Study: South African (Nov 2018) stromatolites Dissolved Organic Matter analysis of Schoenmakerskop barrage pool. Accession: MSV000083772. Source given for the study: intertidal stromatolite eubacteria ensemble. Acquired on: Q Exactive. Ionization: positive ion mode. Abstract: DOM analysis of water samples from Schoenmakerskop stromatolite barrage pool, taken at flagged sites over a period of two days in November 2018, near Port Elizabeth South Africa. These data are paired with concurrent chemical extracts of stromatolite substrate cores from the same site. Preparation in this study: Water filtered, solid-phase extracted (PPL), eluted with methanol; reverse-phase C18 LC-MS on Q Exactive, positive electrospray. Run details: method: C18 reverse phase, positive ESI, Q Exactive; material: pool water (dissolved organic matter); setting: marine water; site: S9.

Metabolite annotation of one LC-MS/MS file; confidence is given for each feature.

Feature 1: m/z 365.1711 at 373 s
abundant: [105.0698 [C8H9+] 144.0655 [C6H10NO3+] 188.1068 [C12H14NO+] 212.0552 [C9H10NO5+]]
less abundant: [84.0445 [C4H6NO+] 122.0963 [C8H12N+] 152.0341 [C7H6NO3+] 305.1491 [C16H21N2O4+ (loss of C2H4O2)]]
low abundance: [116.0705 184.0606 187.1244 233.1292 247.1445 [C14H19N2O2+] 248.1280 291.1338 301.1153 333.1441 [C17H21N2O5+ (loss of CH4O)] 347.1469]
Likely formula C18H24N2O6 ([M+H]+, ion C18H25N2O6+). Confidence 0.97.

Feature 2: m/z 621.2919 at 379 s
abundant: [135.0804 [C9H11O+] 178.0862 [C10H12NO2+] 245.1284 [C14H17N2O2+] 255.1493 [C16H19N2O+] 299.1386 [C17H19N2O3+] 301.1546 [C17H21N2O3+] 304.1418 [C16H20N2O4+•] 465.2017 [C26H29N2O6+] 482.2279 [C26H32N3O6+] 500.2388 [C26H34N3O7+] 603.2828 [C33H39N4O7+ (loss of H2O)] 621.2929 [C33H41N4O8+ precursor]]
less abundant: [136.0758 [C8H10NO+] 179.0702 [C10H11O3+] 286.1309 [C16H18N2O3+•] 287.1385 [C16H19N2O3+] 305.1497 [C16H21N2O4+] 439.2225 [C25H31N2O5+]]
Likely formula C33H40N4O8 ([M+H]+, ion C33H41N4O8+). Confidence 0.99.

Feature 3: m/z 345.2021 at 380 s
abundant: [170.1175 [C9H16NO2+]]
less abundant: [100.0392 [C4H6NO2+] 130.0862 [C6H12NO2+] 138.0548 [C7H8NO2+] 166.0498 [C8H8NO3+] 176.0916 [C7H14NO4+] 198.0759 [C9H12NO4+] 258.0971 [C11H16NO6+ (loss of C5H13N)]]
low abundance: [107.0854 116.0706 144.0656 156.1019 159.0652 [C7H11O4+] 226.0709 273.1461 327.1625]
Likely formula C16H28N2O6 ([M+H]+, ion C16H29N2O6+). Likely class: Carboxylic acids and derivatives. Confidence 0.99.

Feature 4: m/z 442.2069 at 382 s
abundant: [199.1113 [C14H15O+] 269.1171 287.1279 301.1429 [C18H21O4+] 315.1225 [C18H19O5+] 329.1387 [C19H21O5+] 343.1541 [C20H23O5+ (loss of CH9NO4)] 347.1490 [C19H23O6+ (loss of C2H9NO3)] 357.1333 [C20H21O6+ (loss of CH11NO3)] 361.1643 [C20H25O6+ (loss of CH7NO3)] 365.1610 375.1438 [C20H23O7+ (loss of CH9NO2)] 379.1767 389.1554 393.1569 407.1691 [C21H27O8+ (loss of H2O + NH3)] 424.1797 425.1828]
Likely formula C21H28O9 ([M+NH4]+, ion C21H32NO9+). Confidence 0.97.

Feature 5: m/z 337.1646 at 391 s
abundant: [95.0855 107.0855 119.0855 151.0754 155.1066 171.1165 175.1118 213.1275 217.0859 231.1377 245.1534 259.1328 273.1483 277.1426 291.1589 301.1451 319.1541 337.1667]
Not annotated.

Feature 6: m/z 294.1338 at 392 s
abundant: [84.0444 [C4H6NO+] 91.0542 [C7H7+] 98.0600 [C5H8NO+] 116.0705 [C5H10NO2+] 144.0654 [C6H10NO3+] 176.0916 [C7H14NO4+]]
less abundant: [158.0811 [C7H12NO3+] 234.1124 [C13H16NO3+ (loss of C2H4O2)]]
low abundance: [159.0651 202.0859 262.1072 294.1341 [C15H20NO5+ precursor]]
The ion is C15H20NO5+. Confidence 1.00.

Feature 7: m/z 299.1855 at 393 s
abundant: [97.0648 [C6H9O+] 113.0960 [C7H13O+] 129.0546 [C6H9O3+] 137.0960 [C9H13O+] 149.0961 [C10H13O+] 155.1066 [C9H15O2+] 189.1273 [C13H17O+] 203.1430 [C14H19O+ (loss of C2H8O4)] 231.1380 [C15H19O2+ (loss of CH8O3)] 249.1486 [C15H21O3+ (loss of CH6O2)] 263.1641 [C16H23O3+ (loss of 2 H2O)] 281.1747 [C16H25O4+ (loss of H2O)] 299.1852 [C16H27O5+ precursor]]
less abundant: [95.0855 [C7H11+] 101.0597 [C5H9O2+] 133.1011 [C10H13+] 135.1168 [C10H15+] 185.1324 [C14H17+]]
The ion is C16H27O5+. Confidence 1.00.

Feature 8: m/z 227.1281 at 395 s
abundant: [107.0855 [C8H11+] 153.0910 [C9H13O2+ (loss of C3H6O2)] 195.1015 [C11H15O3+ (loss of CH4O)]]
less abundant: [81.0701 [C6H9+] 93.0699 [C7H9+] 101.0709 109.1012 [C8H13+] 111.0440 [C6H7O2+] 119.0855 [C9H11+] 121.1012 [C9H13+] 125.0961 [C8H13O+] 133.1011 [C10H13+ (loss of C2H6O4)] 135.0804 [C9H11O+ (loss of C3H8O3)] 135.1166 149.0961 [C10H13O+ (loss of C2H6O3)] 167.0525 167.1067 [C10H15O2+ (loss of C2H4O2)] 209.1168 [C12H17O3+ (loss of H2O)]]
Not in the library, but it fragments like Methyl jasmonate (CCC=CCC1C(=O)CCC1CC(=O)OC) offset by +1.9793 = +O -CH2. 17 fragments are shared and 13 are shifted. Ion C12H19O4+, neutral C12H18O4. The scaffold is a hypothesis.

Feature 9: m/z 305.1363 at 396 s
abundant: [305.1365 [C15H22NaO5+ precursor]]
less abundant: [85.0285 [C4H5O2+] 101.0597 [C5H9O2+] 151.0753 [C9H11O2+] 165.0910 [C10H13O2+] 177.0887 [C9H14NaO2+] 207.1378 [C13H19O2+ (loss of C2H3NaO3)] 231.1008 [C14H15O3+ (loss of CH7NaO2)] 247.0944 [C12H16NaO4+ (loss of C3H6O)] 287.1646]
low abundance: [83.0493 [C5H7O+] 113.0960 [C7H13O+] 189.0908 [C12H13O2+] 189.1272 [C13H17O+] 221.1536 [C14H21O2+ (loss of CHNaO3)] 227.1429 247.1332 [C15H19O3+ (loss of H3NaO2)] 273.1229]
Likely formula C15H22O5 ([M+Na]+, ion C15H22NaO5+). Confidence 0.99.

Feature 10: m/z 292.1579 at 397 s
abundant: [135.1167 [C10H15+] 143.0889 [C8H15S+] 153.1273 [C10H17O+] 171.1379 [C10H19O2+] 275.1309 [C13H23O4S+ (loss of NH3)] 292.1571 [C13H26NO4S+ precursor]]
less abundant: [81.0700 [C6H9+] 83.0856 [C6H11+] 93.0699 [C7H9+] 95.0855 [C7H11+] 97.0648 [C6H9O+] 107.0855 [C8H11+] 109.1012 [C8H13+] 111.1167 [C8H15+] 122.0270 [C3H8NO2S+] 130.0498 [C5H8NO3+] 224.2008 274.1472 [C13H24NO3S+ (loss of H2O)]]
Likely formula C13H25NO4S ([M+H]+, ion C13H26NO4S+). Likely class: Carboxylic acids and derivatives. Confidence 0.96.
Chance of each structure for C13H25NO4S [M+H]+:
  CCCCCCCC(CC(=O)O)SCC(N)C(=O)O (in silico): 17%
  other: 83%

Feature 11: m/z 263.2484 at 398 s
abundant: [81.0700 [C6H9+] 84.0808 [C5H10N+] 98.0964 [C6H12N+] 127.1229 [C7H15N2+] 263.2480 [C17H31N2+ precursor]]
less abundant: [95.0855 [C7H11+] 125.1072 [C7H13N2+]]
low abundance: [79.0544 96.0807 119.0855 137.1323 [C10H17+] 161.0960 171.0771 179.0701 203.1061 206.1904 217.1220 245.1174]
The ion is C17H31N2+. Confidence 0.99.

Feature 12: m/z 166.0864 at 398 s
abundant: [82.0653 [C5H8N+ (loss of C4H4O2)] 166.0862 [C9H12NO2+ precursor]]
less abundant: [110.0964 [C7H12N+ (loss of C2O2)]]
low abundance: [79.0544 80.0495 81.0574 93.0698 [C7H9+ (loss of C2H3NO2)] 95.0492 103.0544 120.0809 [C8H10N+ (loss of CH2O2)] 120.0889 124.0860 138.0543 138.0910 [C8H12NO+ (loss of CO)] 148.0748 [C9H10NO+ (loss of H2O)] 150.0551 [C8H8NO2+ (loss of CH4)] 151.0627 164.0710]
The ion is C9H12NO2+. Confidence 1.00.

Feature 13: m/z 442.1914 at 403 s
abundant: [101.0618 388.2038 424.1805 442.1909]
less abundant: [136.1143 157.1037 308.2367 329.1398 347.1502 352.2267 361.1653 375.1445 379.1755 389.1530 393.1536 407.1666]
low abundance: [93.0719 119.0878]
Unknown.

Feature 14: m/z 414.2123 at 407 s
abundant: [204.1746 [C14H22N+] 361.1642 [C20H25O6+ (loss of 2 H2O + NH3)] 379.1750 [C20H27O7+ (loss of H2O + NH3)]]
less abundant: [259.1324 273.1483 [C17H21O3+] 287.1276 [C17H19O4+] 301.1431 [C18H21O4+] 305.1382 [C17H21O5+] 315.1589 [C19H23O4+ (loss of CH9NO4)] 319.1174 [C17H19O6+ (loss of C3H13NO2)] 319.1538 [C18H23O5+ (loss of C2H9NO3)] 333.1699 [C19H25O5+ (loss of CH7NO3)] 337.1284 [C17H21O7+ (loss of C3H11NO)] 347.1488 [C19H23O6+ (loss of CH9NO2)] 351.1806 [C19H27O6+ (loss of CH5NO2)] 365.1219 365.1597 [C19H25O7+ (loss of CH7NO)] 397.1898]
The ion is C20H32NO8+. Confidence 1.00.

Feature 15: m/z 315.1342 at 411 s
abundant: [227.1181 [C14H15N2O+ (loss of C3H4O3)] 269.1284 [C16H17N2O2+ (loss of CH2O2)] 287.1390 [C16H19N2O3+ (loss of CO)] 297.1230 [C17H17N2O3+ (loss of H2O)]]
less abundant: [149.0597 [C9H9O2+] 163.0754 [C10H11O2+] 191.0702 [C11H11O3+] 195.0651 [C10H11O4+] 223.0956 [C12H15O4+ (loss of C5H4N2)] 251.0913 253.0972 [C15H13N2O2+ (loss of C2H6O2)] 253.1335 [C16H17N2O+ (loss of CH2O3)] 255.1130 [C15H15N2O2+ (loss of C2H4O2)] 315.1314 [C17H19N2O4+ precursor]]
low abundance: [153.0907 [C9H13O2+] 154.0943 213.1019 [C13H13N2O+] 219.0656 [C12H11O4+ (loss of C5H8N2)]]
Likely formula C17H18N2O4 ([M+H]+, ion C17H19N2O4+). Confidence 0.75.
Chance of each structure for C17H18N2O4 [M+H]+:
  C=CC1=C(C)C(=O)NC1=Cc1[nH]c(C=O)c(CCC(=O)O)c1C: 26%
  C=CC1=C(C)C(=Cc2[nH]c(C=O)c(CCC(=O)O)c2C)NC1=O: 6%
  other: 68%

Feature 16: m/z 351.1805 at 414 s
abundant: [107.0854 [C8H11+] 119.0855 [C9H11+] 135.0803 [C9H11O+] 145.1010 [C11H13+] 151.0752 [C9H11O2+] 171.1166 [C13H15+] 213.1272 [C15H17O+] 217.1220 [C14H17O2+] 245.1536 [C16H21O2+] 259.1332 [C16H19O3+ (loss of C3H8O3)] 273.1486 [C17H21O3+ (loss of C2H6O3)] 277.1435 [C16H21O4+ (loss of C3H6O2)] 287.1642 [C18H23O3+ (loss of CH2O2 + H2O)] 305.1745 [C18H25O4+ (loss of CH2O2)] 315.1590 [C19H23O4+ (loss of 2 H2O)] 319.1546 [C18H23O5+ (loss of CH4O)] 333.1697 [C19H25O5+ (loss of H2O)] 351.1801 [C19H27O6+ precursor]]
The ion is C19H27O6+. Confidence 1.00.

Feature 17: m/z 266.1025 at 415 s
abundant: [118.0650 [C8H8N+] 146.0600 [C9H8NO+] 206.0811 [C11H12NO3+ (loss of C2H4O2)]]
less abundant: [103.0541 [C8H7+] 174.0549 [C10H8NO2+ (loss of C3H8O3)] 188.0704 [C11H10NO2+ (loss of C2H6O3)] 231.1378]
low abundance: [91.0541 109.0284 [C6H5O2+] 119.0730 128.0492 135.0803 164.0694 178.0858 203.1428 234.0762 248.1343 249.1486]
Likely formula C13H15NO5 ([M+H]+, ion C13H16NO5+). Confidence 0.97.
Chance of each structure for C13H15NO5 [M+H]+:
  COC(=O)C(=O)NC(Cc1ccccc1)C(=O)OC: 33%
  other: 67%

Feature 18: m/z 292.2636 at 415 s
abundant: [88.0757 [C4H10NO+] 100.0757 [C5H10NO+] 138.1277 [C9H16N+] 154.1226 [C9H16NO+] 156.1384 [C9H18NO+] 168.1383 [C10H18NO+] 222.1853 [C14H24NO+ (loss of C5H10)] 224.2009 [C14H26NO+ (loss of C5H8)] 292.2632 [C19H34NO+ precursor]]
less abundant: [84.0809 [C5H10N+] 86.0601 [C4H8NO+] 88.0394 144.1019 229.1233 274.1841 275.1271]
low abundance: [121.1012 [C9H13+] 211.0961]
The ion is C19H34NO+. Confidence 0.97.

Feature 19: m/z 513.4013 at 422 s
abundant: [128.1070 [C7H14NO+] 156.1020 [C8H14NO2+]]
less abundant: [100.1121 [C6H14N+] 255.2070 [C14H27N2O2+] 283.2017 [C15H27N2O3+] 382.3065 [C21H40N3O3+]]
low abundance: [109.0646 259.2015 386.3028]
Likely formula C27H52N4O5 ([M+H]+, ion C27H53N4O5+). Confidence 0.99.

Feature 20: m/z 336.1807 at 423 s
abundant: [241.1224 [C16H17O2+ (loss of C2H9NO3)] 255.1385 [C17H19O2+ (loss of CH7NO3)] 301.1437 [C18H21O4+ (loss of H2O + NH3)] 319.1542 [C18H23O5+ (loss of NH3)]]
less abundant: [135.0803 [C9H11O+] 199.1118 [C14H15O+] 213.1276 [C15H17O+] 227.1432 [C16H19O+] 239.1436 [C17H19O+ (loss of CH7NO4)] 257.1536 [C17H21O2+ (loss of CH5NO3)] 259.0967 [C15H15O4+ (loss of C3H11NO)] 259.1332 [C16H19O3+ (loss of C2H7NO2)] 273.1486 [C17H21O3+ (loss of CH5NO2)] 283.1340 304.1556 318.1735 336.1834 [C18H26NO5+ precursor]]
low abundance: [107.0856 [C8H11+]]
Likely formula C18H22O5 ([M+NH4]+, ion C18H26NO5+). Confidence 0.98.

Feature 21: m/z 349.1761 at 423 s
abundant: [257.1286 [C15H17N2O2+ (loss of C3H8O3)] 285.1233 [C16H17N2O3+ (loss of C2H8O2)] 317.1495 [C17H21N2O4+ (loss of CH4O)]]
less abundant: [229.1337 [C14H17N2O+] 243.1126 [C14H15N2O2+] 331.1906]
low abundance: [107.0855 109.0649 109.1012 138.0912 148.0393 207.1008 212.1070 229.0973 240.1019 243.1384 303.1592 331.1536]
Likely formula C18H24N2O5 ([M+H]+, ion C18H25N2O5+). Confidence 0.90.

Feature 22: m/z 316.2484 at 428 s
abundant: [147.1168 [C11H15+] 182.1539 [C11H20NO+] 200.1644 [C11H22NO2+] 213.2042 316.2506 [C17H34NO4+ precursor]]
less abundant: [81.0700 [C6H9+] 95.0855 [C7H11+] 99.0804 [C6H11O+] 105.0699 [C8H9+] 119.0855 [C9H11+] 121.1011 [C9H13+] 123.1168 [C9H15+] 165.1273 [C11H17O+] 183.1379 [C11H19O2+] 212.2009 [C13H26NO+] 218.1752 [C11H24NO3+ (loss of C6H10O)] 298.2380 [C17H32NO3+ (loss of H2O)] 299.2215 [C17H31O4+ (loss of NH3)]]
The ion is C17H34NO4+. Confidence 0.99.

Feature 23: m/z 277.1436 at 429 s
abundant: [97.0284 119.0855 [C9H11+] 138.0550 147.0804 [C10H11O+] 161.0960 [C11H13O+] 163.1117 [C11H15O+] 171.1168 [C13H15+] 175.0754 [C11H11O2+] 193.0857 [C11H13O3+ (loss of C5H8O)] 203.0701 [C12H11O3+ (loss of C4H10O)] 217.1222 [C14H17O2+ (loss of C2H4O2)] 221.0810 [C12H13O4+ (loss of C4H8)] 231.1379 [C15H19O2+ (loss of CH2O2)] 259.1328 [C16H19O3+ (loss of H2O)] 277.1435 [C16H21O4+ precursor]]
less abundant: [107.0855 [C8H11+] 199.1117 [C14H15O+ (loss of C2H6O3)] 203.1065 [C13H15O2+ (loss of C3H6O2)]]
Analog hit: Terrecyclic Acid | C=C1C(=O)CC2C3CCC(C(=O)O)C12CC3(C)C | [M+H]+ | delta +27.9949 | +CO. (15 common, 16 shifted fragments) That gives C16H20O4 ([M+H]+). The scaffold is a hypothesis.

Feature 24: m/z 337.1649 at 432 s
abundant: [97.0284 [C5H5O2+] 151.0753 [C9H11O2+] 235.1329 [C14H19O3+]]
less abundant: [129.0545 [C6H9O3+] 175.1117 [C12H15O+] 189.1272 [C13H17O+] 191.1429 [C13H19O+] 207.1379 [C13H19O2+] 217.1222 [C14H17O2+] 305.1741]
low abundance: [123.0805 [C8H11O+] 133.1012 161.0960 [C11H13O+] 179.0703 [C10H11O3+] 287.1641 319.1535 [C18H23O5+ (loss of H2O)] 319.1903 337.1663 [C18H25O6+ precursor]]
The ion is C18H25O6+. Confidence 0.98.

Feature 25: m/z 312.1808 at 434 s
abundant: [107.0855 [C8H11+] 125.0960 [C8H13O+] 153.0910 [C9H13O2+] 203.1065 [C13H15O2+] 221.1173 [C13H17O3+ (loss of C3H9NO2)] 263.1277 [C15H19O4+ (loss of CH7NO)]]
less abundant: [83.0493 [C5H7O+] 175.1118 [C12H15O+] 245.1172 [C15H17O3+ (loss of CH9NO2)] 295.1539 [C16H23O5+ (loss of NH3)]]
low abundance: [81.0700 111.0804 147.1167 159.1169 177.0909 [C11H13O2+] 217.1223 [C14H17O2+ (loss of C2H9NO3)] 235.1330 277.1433]
Likely formula C16H22O5 ([M+NH4]+, ion C16H26NO5+). Confidence 0.99.

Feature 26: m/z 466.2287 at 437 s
abundant: [87.0441 [C4H7O2+] 107.0854 [C8H11+] 155.0702 [C8H11O3+] 173.0807 [C8H13O4+] 259.1169 [C12H19O6+] 385.2027 413.1954 431.2148 [C20H33NO9+•]]
less abundant: [95.0490 [C6H7O+] 95.0855 [C7H11+] 105.0697 [C8H9+] 109.0646 [C7H9O+] 119.0855 [C9H11+] 133.1009 [C10H13+] 161.0961 [C11H13O+] 191.0910 [C8H15O5+] 431.1667 449.1674]
The ion is C20H36NO11+. Confidence 1.00.

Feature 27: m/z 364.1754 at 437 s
abundant: [133.1011 [C10H13+] 168.0654 [C8H10NO3+] 179.1066 [C11H15O2+] 329.1747 347.1856 364.1786 [C19H26NO6+ precursor]]
less abundant: [93.0698 [C7H9+] 107.0856 [C8H11+] 121.0649 [C8H9O+] 135.1168 [C10H15+] 140.0705 161.0960 [C11H13O+] 301.1432 [C18H21O4+ (loss of CH5NO2)] 301.1795 311.1643 329.1378 [C19H21O5+ (loss of H2O + NH3)] 346.1697 347.1485 [C19H23O6+ (loss of NH3)]]
The ion is C19H26NO6+. Confidence 0.99.

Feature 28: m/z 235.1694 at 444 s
abundant: [85.0649 [C5H9O+] 105.0699 [C8H9+] 109.0284 [C6H5O2+] 111.0804 [C7H11O+] 119.0855 [C9H11+] 123.0804 [C8H11O+] 125.0960 [C8H13O+] 133.1011 [C10H13+] 147.1168 [C11H15+ (loss of C4H8O2)] 151.0753 [C9H11O2+ (loss of C6H12)] 161.0961 [C11H13O+ (loss of C4H10O)] 175.1117 [C12H15O+ (loss of C3H8O)] 175.1478 [C13H19+ (loss of C2H4O2)] 193.1222 [C12H17O2+ (loss of C3H6)] 207.1379 [C13H19O2+ (loss of C2H4)] 217.1230 217.1585 [C15H21O+ (loss of H2O)] 235.1693 [C15H23O2+ precursor]]
The ion is C15H23O2+. Confidence 1.00.

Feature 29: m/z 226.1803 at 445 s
abundant: [81.0700 [C6H9+] 83.0856 [C6H11+] 95.0855 [C7H11+] 117.0573 163.1481 [C12H19+ (loss of CH5NO2)] 180.1746 [C12H22N+ (loss of CH2O2)] 226.1801 [C13H24NO2+ precursor]]
less abundant: [93.0699 [C7H9+] 97.1011 [C7H13+] 107.0855 [C8H11+] 121.1011 [C9H13+] 145.0522 163.1118 [C11H15O+ (loss of C2H9NO)] 166.1223 [C10H16NO+ (loss of C3H8O)] 173.1324 [C13H17+ (loss of 2 H2O + NH3)] 181.1586 [C12H21O+ (loss of CH3NO)] 198.1850 [C12H24NO+ (loss of CO)] 208.1694 [C13H22NO+ (loss of H2O)]]
The ion is C13H24NO2+. Confidence 1.00.
